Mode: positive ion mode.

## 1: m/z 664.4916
523.473 999 C33H63O4+
95.086 217 C7H11+
81.070 190 C6H9+
509.457 155 C32H61O4+
109.101 131 C8H13+
83.086 97 C6H11+
97.101 97 C7H13+
123.117 83 C9H15+
85.101 77 C6H13+
111.117 74 C8H15+
268.264 54 C17H34NO+
137.133 47 C10H17+
299.258 37
125.133 27
151.148 24
-> Level 3: PE 30:0 | C35H70NO8P | [M+H]+. Sum composition; the individual chains are not resolved. RT 312 s.

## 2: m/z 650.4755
509.457 999 C32H61O4+
95.086 197 C7H11+
81.070 159 C6H9+
109.102 138 C8H13+
495.440 107 C31H59O4+
97.101 96 C7H13+
83.086 89 C6H11+
123.117 77 C9H15+
85.101 67 C6H13+
111.117 57 C8H15+
137.133 48 C10H17+
254.248 39
285.243 23
211.206 21
-> phosphatidylethanolamine; PE 29:0; C34H68NO8P; [M+H]+. RT 307 s.

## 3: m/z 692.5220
551.504 999 C35H67O4+
537.488 833 C34H65O4+
95.086 389 C7H11+
81.070 306 C6H9+
109.101 245 C8H13+
83.086 225 C6H11+
97.101 184 C7H13+
123.117 143 C9H15+
85.101 130 C6H13+
111.117 93 C8H15+
137.133 82 C10H17+
268.264 53 C17H34NO+
151.148 36
125.133 34
299.258 27
156.042 23
-> Level 3: PE 32:0 | C37H74NO8P | [M+H]+. RT 313 s.

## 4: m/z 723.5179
551.504 999 C35H67O4+
95.086 256 C7H11+
81.070 173 C6H9+
109.101 149 C8H13+
83.086 123 C6H11+
97.101 114 C7H13+
123.117 91 C9H15+
85.101 76 C6H13+
111.117 56 C8H15+
299.259 55 C18H35O3+
137.133 41 C10H17+
151.148 24
-> Likely formula C38H75O10P ([M+H]+, ion C38H76O10P+). RT 324 s.

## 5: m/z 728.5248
573.486 999
551.504 909
671.464 835 C35H69NaO8P+
120.966 763
728.520 323 precursor
178.024 295 C3H10NNaO4P+
95.086 254 C7H11+
539.494 238
81.070 171 C6H9+
83.086 146 C6H11+
109.101 140 C8H13+
97.101 133 C7H13+
123.117 105 C9H15+
85.101 64 C6H13+
111.117 61 C8H15+
537.491 54
538.494 48
91.905 42
447.250 39
137.133 34
125.132 31
151.148 30
-> Likely formula C38H76NO8P ([M+Na]+, ion C38H76NNaO8P+). Class: Glycerophospholipids. RT 312 s.
Chance of each structure for C38H76NO8P [M+Na]+: PE-NMe(16:0/16:0), CCCCCCCCCCCCCCCC(=O)OCC(COP(=O)(O)OCCNC)OC(=O)CCCCCCCCCCCCCCC: 0.07 | CCCCCCCCCCCCCCCCC(=O)OCC(COP(=O)(O)OCCNC)OC(=O)CCCCCCCCCCCCCC (in silico): 0.06 | CCCCCCCCCCCCCCCCC(=O)OC(COC(=O)CCCCCCCCCCCCCC)COP(=O)(O)OCCNC (in silico): 0.03 | PE-NMe(18:0/14:0), CCCCCCCCCCCCCCCCCC(=O)OCC(COP(=O)(O)OCCNC)OC(=O)CCCCCCCCCCCCC: 0.03 | not listed: 0.81

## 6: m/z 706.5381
551.504 999 C35H67O4+
95.086 203 C7H11+
81.070 166 C6H9+
109.101 140 C8H13+
83.086 110 C6H11+
97.101 107 C7H13+
123.117 81 C9H15+
85.101 58 C6H13+
111.117 47 C8H15+
137.133 37
565.523 24
151.148 21
125.133 20
-> Composition C38H77NO8P+; not identified further. RT 307 s.

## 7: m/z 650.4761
509.457 999 C32H61O4+
95.086 175 C7H11+
81.070 149 C6H9+
109.101 133 C8H13+
495.441 123 C31H59O4+
97.101 106 C7H13+
83.086 90 C6H11+
123.117 76 C9H15+
85.101 75 C6H13+
111.117 60 C8H15+
137.133 44 C10H17+
254.249 30
211.206 29
285.242 23
151.148 20
299.258 20
-> Level 3: PE 29:0 | C34H68NO8P | [M+H]+. RT 312 s.

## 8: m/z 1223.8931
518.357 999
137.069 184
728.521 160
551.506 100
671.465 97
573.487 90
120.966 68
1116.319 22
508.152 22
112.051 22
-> Unassigned. RT 325 s.

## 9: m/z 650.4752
509.457 999 C32H61O4+
95.086 188 C7H11+
81.070 161 C6H9+
109.101 122 C8H13+
495.442 116 C31H59O4+
97.101 101 C7H13+
83.086 95 C6H11+
123.117 79 C9H15+
85.101 73 C6H13+
111.117 62 C8H15+
137.132 45 C10H17+
211.206 27
254.248 26
299.258 22
-> Lipid: PE 29:0 (C34H68NO8P, [M+H]+). RT 323 s.

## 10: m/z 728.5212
573.486 999
551.504 983
671.462 877 C35H69NaO8P+
120.966 694
95.086 289 C7H11+
178.024 287 C3H10NNaO4P+
728.519 263 precursor
539.494 210
81.070 181 C6H9+
109.101 172 C8H13+
97.101 142 C7H13+
83.086 140 C6H11+
123.117 105 C9H15+
401.205 76
85.101 76 C6H13+
111.117 65 C8H15+
537.492 50
137.133 48 C10H17+
151.148 39
546.439 25
91.902 25
237.886 22
-> Likely formula C38H76NO8P ([M+Na]+, ion C38H76NNaO8P+). RT 308 s.
Chance of each structure for C38H76NO8P [M+Na]+: PE-NMe(16:0/16:0), CCCCCCCCCCCCCCCC(=O)OCC(COP(=O)(O)OCCNC)OC(=O)CCCCCCCCCCCCCCC: 0.07 | CCCCCCCCCCCCCCCCC(=O)OCC(COP(=O)(O)OCCNC)OC(=O)CCCCCCCCCCCCCC (in silico): 0.06 | CCCCCCCCCCCCCCCCC(=O)OC(COC(=O)CCCCCCCCCCCCCC)COP(=O)(O)OCCNC (in silico): 0.03 | PE-NMe(18:0/14:0), CCCCCCCCCCCCCCCCCC(=O)OCC(COP(=O)(O)OCCNC)OC(=O)CCCCCCCCCCCCC: 0.03 | not listed: 0.81

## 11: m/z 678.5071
523.472 999 C33H63O4+
537.488 998 C34H65O4+
95.086 430 C7H11+
81.070 338 C6H9+
109.101 263 C8H13+
83.086 233 C6H11+
97.101 191 C7H13+
85.101 163 C6H13+
123.117 159 C9H15+
111.117 125 C8H15+
137.133 85 C10H17+
125.133 54 C9H17+
151.148 45 C11H19+
268.264 43 C17H34NO+
299.259 32
207.211 25
225.221 21
156.042 20
-> Fragments are those of a phosphatidylethanolamine. Mass fits PE 31:0, C36H72NO8P, as [M+H]+. RT 309 s.

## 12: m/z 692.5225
551.504 999 C35H67O4+
537.488 877 C34H65O4+
95.086 359 C7H11+
81.070 270 C6H9+
109.101 231 C8H13+
83.086 186 C6H11+
97.101 172 C7H13+
123.117 124 C9H15+
85.101 116 C6H13+
111.117 88 C8H15+
137.133 71 C10H17+
268.264 50 C17H34NO+
151.148 38
125.133 35
299.258 29
-> Fragments are those of a phosphatidylethanolamine. Mass fits PE 32:0, C37H74NO8P, as [M+H]+. RT 319 s.

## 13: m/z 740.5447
551.504 999 C35H67O4+
95.086 163 C7H11+
81.070 132 C6H9+
109.101 106 C8H13+
83.086 86 C6H11+
97.101 83 C7H13+
123.117 61 C9H15+
85.101 51 C6H13+
299.258 43 C18H35O3+
111.117 42 C8H15+
137.133 35
327.289 23
-> Fragments are those of a phosphatidylglycerol (or its isomer BMP). Mass fits PG 32:0, C38H75O10P, as [M+NH4]+. Sum composition; the individual chains are not resolved. RT 321 s.

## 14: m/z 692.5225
551.504 999 C35H67O4+
537.488 883 C34H65O4+
95.086 365 C7H11+
81.070 297 C6H9+
109.101 246 C8H13+
83.086 201 C6H11+
97.101 171 C7H13+
123.117 134 C9H15+
85.101 123 C6H13+
111.117 88 C8H15+
137.133 75 C10H17+
268.264 45 C17H34NO+
125.133 36
151.148 34
299.259 28
156.042 21
-> PE 32:0, C37H74NO8P, [M+H]+; phosphatidylethanolamine by its class-specific fragments. Only the total of carbons and double bonds is known. RT 325 s.

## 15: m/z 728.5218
573.486 999
671.463 980 C35H69NaO8P+
551.503 866
120.966 690
95.086 273 C7H11+
178.024 267 C3H10NNaO4P+
728.520 244 precursor
81.070 195 C6H9+
109.101 165 C8H13+
83.086 134 C6H11+
539.496 129
97.101 125 C7H13+
85.101 95 C6H13+
123.117 78 C9H15+
111.117 57 C8H15+
137.133 49 C10H17+
401.206 48 C18H35NaO6P+
537.488 37
151.148 25
538.493 22
176.992 21
299.257 21
-> Likely formula C38H76NO8P ([M+Na]+, ion C38H76NNaO8P+). RT 313 s.
Chance of each structure for C38H76NO8P [M+Na]+: PE-NMe(16:0/16:0), CCCCCCCCCCCCCCCC(=O)OCC(COP(=O)(O)OCCNC)OC(=O)CCCCCCCCCCCCCCC: 0.07 | CCCCCCCCCCCCCCCCC(=O)OCC(COP(=O)(O)OCCNC)OC(=O)CCCCCCCCCCCCCC (in silico): 0.06 | CCCCCCCCCCCCCCCCC(=O)OC(COC(=O)CCCCCCCCCCCCCC)COP(=O)(O)OCCNC (in silico): 0.03 | PE-NMe(18:0/14:0), CCCCCCCCCCCCCCCCCC(=O)OCC(COP(=O)(O)OCCNC)OC(=O)CCCCCCCCCCCCC: 0.03 | not listed: 0.81

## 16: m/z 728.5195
573.486 999
551.504 922
671.463 871 C35H69NaO8P+
120.966 865
95.086 285 C7H11+
178.024 279 C3H10NNaO4P+
728.521 234 precursor
81.070 211 C6H9+
109.101 181 C8H13+
97.101 161 C7H13+
539.495 146
83.086 130 C6H11+
123.117 117 C9H15+
111.117 76 C8H15+
401.207 57 C18H35NaO6P+
85.101 56 C6H13+
137.133 53 C10H17+
591.497 30
538.492 27
151.148 25
-> Likely formula C38H76NO8P ([M+Na]+, ion C38H76NNaO8P+). Class: Glycerophospholipids. RT 314 s.
Chance of each structure for C38H76NO8P [M+Na]+: PE-NMe(16:0/16:0), CCCCCCCCCCCCCCCC(=O)OCC(COP(=O)(O)OCCNC)OC(=O)CCCCCCCCCCCCCCC: 0.07 | CCCCCCCCCCCCCCCCC(=O)OCC(COP(=O)(O)OCCNC)OC(=O)CCCCCCCCCCCCCC (in silico): 0.06 | CCCCCCCCCCCCCCCCC(=O)OC(COC(=O)CCCCCCCCCCCCCC)COP(=O)(O)OCCNC (in silico): 0.03 | PE-NMe(18:0/14:0), CCCCCCCCCCCCCCCCCC(=O)OCC(COP(=O)(O)OCCNC)OC(=O)CCCCCCCCCCCCC: 0.03 | not listed: 0.81

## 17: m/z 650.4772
509.457 999 C32H61O4+
95.086 205 C7H11+
81.070 165 C6H9+
495.442 132 C31H59O4+
109.101 130 C8H13+
97.101 95 C7H13+
123.117 94 C9H15+
83.086 87 C6H11+
85.101 80 C6H13+
111.117 75 C8H15+
137.133 48 C10H17+
254.249 29
211.206 28
285.242 24
268.264 24
-> Fragments are those of a phosphatidylethanolamine. Mass fits PE 29:0, C34H68NO8P, as [M+H]+. RT 318 s.

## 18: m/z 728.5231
573.486 999
671.463 937 C35H69NaO8P+
551.504 847
120.966 684
95.086 262 C7H11+
728.520 237 precursor
178.024 226 C3H10NNaO4P+
539.495 179
97.101 172 C7H13+
81.070 172 C6H9+
109.101 167 C8H13+
83.086 111 C6H11+
123.117 83 C9H15+
85.101 81 C6H13+
401.206 69 C18H35NaO6P+
111.117 58 C8H15+
137.133 57 C10H17+
538.488 38
537.486 34
299.259 28
151.148 26
147.154 20
-> Likely formula C38H76NO8P ([M+Na]+, ion C38H76NNaO8P+). RT 325 s.
Chance of each structure for C38H76NO8P [M+Na]+: PE-NMe(16:0/16:0), CCCCCCCCCCCCCCCC(=O)OCC(COP(=O)(O)OCCNC)OC(=O)CCCCCCCCCCCCCCC: 0.07 | CCCCCCCCCCCCCCCCC(=O)OCC(COP(=O)(O)OCCNC)OC(=O)CCCCCCCCCCCCCC (in silico): 0.06 | CCCCCCCCCCCCCCCCC(=O)OC(COC(=O)CCCCCCCCCCCCCC)COP(=O)(O)OCCNC (in silico): 0.03 | PE-NMe(18:0/14:0), CCCCCCCCCCCCCCCCCC(=O)OCC(COP(=O)(O)OCCNC)OC(=O)CCCCCCCCCCCCC: 0.03 | not listed: 0.81

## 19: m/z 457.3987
457.401 999 precursor
116.071 428 C5H10NO2+
398.327 239 C23H44NO4+
158.081 161 C7H12NO3+
380.317 100 C23H42NO3+
112.076 55 C6H10NO+
88.076 30 C4H10NO+
114.055 18 C5H8NO2+
282.279 15
83.086 15
121.102 12
95.086 11
93.070 10
81.070 9
-> Composition C26H53N2O4+; not identified further. RT 325 s.

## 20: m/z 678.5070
523.472 999 C33H63O4+
537.488 954 C34H65O4+
95.086 398 C7H11+
81.070 282 C6H9+
109.101 232 C8H13+
83.086 189 C6H11+
97.101 171 C7H13+
123.117 137 C9H15+
85.101 133 C6H13+
111.117 115 C8H15+
137.133 79 C10H17+
125.133 46 C9H17+
268.264 44 C17H34NO+
151.148 38
299.258 33
207.211 22
156.042 20
-> Level 3: PE 31:0 | C36H72NO8P | [M+H]+. RT 315 s.

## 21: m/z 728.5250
573.486 999
671.463 901 C35H69NaO8P+
551.504 817
120.966 722
95.086 284 C7H11+
728.521 262 precursor
178.024 222 C3H10NNaO4P+
81.070 202 C6H9+
109.101 165 C8H13+
539.494 147
83.086 133 C6H11+
97.101 129 C7H13+
123.117 99 C9H15+
85.101 95 C6H13+
111.117 57 C8H15+
137.133 54 C10H17+
401.205 53 C18H35NaO6P+
151.148 42 C11H19+
538.490 32
91.905 30
447.253 28
125.133 28
-> Likely formula C38H76NO8P ([M+Na]+, ion C38H76NNaO8P+). RT 319 s.
Chance of each structure for C38H76NO8P [M+Na]+: PE-NMe(16:0/16:0), CCCCCCCCCCCCCCCC(=O)OCC(COP(=O)(O)OCCNC)OC(=O)CCCCCCCCCCCCCCC: 0.07 | CCCCCCCCCCCCCCCCC(=O)OCC(COP(=O)(O)OCCNC)OC(=O)CCCCCCCCCCCCCC (in silico): 0.06 | CCCCCCCCCCCCCCCCC(=O)OC(COC(=O)CCCCCCCCCCCCCC)COP(=O)(O)OCCNC (in silico): 0.03 | PE-NMe(18:0/14:0), CCCCCCCCCCCCCCCCCC(=O)OCC(COP(=O)(O)OCCNC)OC(=O)CCCCCCCCCCCCC: 0.03 | not listed: 0.81

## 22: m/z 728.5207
573.486 999
671.463 932 C35H69NaO8P+
551.504 832
120.966 736
178.024 306 C3H10NNaO4P+
728.521 233 precursor
95.086 223 C7H11+
81.070 189 C6H9+
109.101 162 C8H13+
83.086 148 C6H11+
539.493 144
97.101 117 C7H13+
123.117 102 C9H15+
111.117 81 C8H15+
85.102 76 C6H13+
137.133 66 C10H17+
401.207 45 C18H35NaO6P+
538.495 35
125.133 30
176.992 30
151.148 23
423.844 23
-> Likely formula C38H76NO8P ([M+Na]+, ion C38H76NNaO8P+). RT 326 s.
Chance of each structure for C38H76NO8P [M+Na]+: PE-NMe(16:0/16:0), CCCCCCCCCCCCCCCC(=O)OCC(COP(=O)(O)OCCNC)OC(=O)CCCCCCCCCCCCCCC: 0.07 | CCCCCCCCCCCCCCCCC(=O)OCC(COP(=O)(O)OCCNC)OC(=O)CCCCCCCCCCCCCC (in silico): 0.06 | CCCCCCCCCCCCCCCCC(=O)OC(COC(=O)CCCCCCCCCCCCCC)COP(=O)(O)OCCNC (in silico): 0.03 | PE-NMe(18:0/14:0), CCCCCCCCCCCCCCCCCC(=O)OCC(COP(=O)(O)OCCNC)OC(=O)CCCCCCCCCCCCC: 0.03 | not listed: 0.81

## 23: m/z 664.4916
523.473 999 C33H63O4+
95.086 231 C7H11+
81.070 170 C6H9+
509.457 135 C32H61O4+
109.101 120 C8H13+
83.086 94 C6H11+
97.101 89 C7H13+
123.117 81 C9H15+
85.101 72 C6H13+
111.117 70 C8H15+
268.264 50 C17H34NO+
137.133 45 C10H17+
299.258 33
125.133 26
151.148 24
-> [M+H]+ of PE 30:0, C35H70NO8P (rule-based lipid annotation). Sum composition; the individual chains are not resolved. RT 323 s.

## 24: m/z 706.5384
551.504 999 C35H67O4+
95.086 205 C7H11+
81.070 152 C6H9+
109.101 128 C8H13+
83.086 107 C6H11+
97.101 97 C7H13+
123.117 75 C9H15+
85.101 67 C6H13+
111.117 51 C8H15+
137.133 41 C10H17+
565.520 21
156.042 21
-> Composition C38H77NO8P+; not identified further. Class: Glycerophospholipids. RT 313 s.

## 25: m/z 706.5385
551.504 999 C35H67O4+
95.086 192 C7H11+
81.070 154 C6H9+
109.101 130 C8H13+
83.086 104 C6H11+
97.101 98 C7H13+
123.117 73 C9H15+
85.101 65 C6H13+
111.117 50 C8H15+
137.133 36
-> Composition C38H77NO8P+; not identified further. Class: Glycerophospholipids. RT 325 s.

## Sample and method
Species: Bacillus subtilis
Instrument: Q Exactive
Study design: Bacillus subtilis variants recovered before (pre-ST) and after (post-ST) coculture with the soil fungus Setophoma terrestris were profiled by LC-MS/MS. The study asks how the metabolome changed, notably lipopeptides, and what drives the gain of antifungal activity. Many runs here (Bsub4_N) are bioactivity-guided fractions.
Project: Bacillus-Fungus interaction IV
